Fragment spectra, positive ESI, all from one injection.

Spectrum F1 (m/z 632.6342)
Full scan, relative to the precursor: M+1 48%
[632.633,43](precursor) [614.623,13](C42H80NO+) [602.623,6](C41H80NO+) [368.388,3]
[296.295,1] [282.279,14](C18H36NO+) [278.284,6](C19H36N+) [265.272,1]
[264.268,100](C18H34N+) [252.268,7](C17H34N+)
Which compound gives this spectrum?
Ion formula C42H82NO2+; adduct and structure open. Class: Sphingolipids. Confidence 1.00. It comes off at 9.3 min. Energy setting: 23.

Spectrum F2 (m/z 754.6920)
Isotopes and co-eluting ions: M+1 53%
[329.242,1] [184.073,2] [102.128,100] [85.101,6](C6H13+)
What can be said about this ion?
Ion formula C46H92NO6+; adduct and structure open. Confidence 0.90. It comes off at 9.4 min. Energy setting: 23.

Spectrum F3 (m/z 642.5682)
[607.566,65] [481.425,33](C30H57O4+) [453.393,40](C28H53O4+) [425.363,17](C26H49O4+)
[397.330,15](C24H45O4+) [369.300,8](C22H41O4+) [341.305,100](C21H41O3+) [265.272,7]
[191.107,8](C12H15O2+) [102.128,15]
Annotation?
Likely formula C38H72O6 ([M+NH4]+, ion C38H76NO6+). Class: Glycerolipids. Confidence 0.96. It comes off at 9.4 min. Energy setting: 23.

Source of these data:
Sample origin: Homo sapiens
MS platform: Thermo Orbitrap Exploris 240
Time: 24 hours post infection
Strain: HFF-hTERT fibroblasts
Material: cultured fibroblast cells
Treatment: mock infection
This injection: infection status: Uninfected
Study: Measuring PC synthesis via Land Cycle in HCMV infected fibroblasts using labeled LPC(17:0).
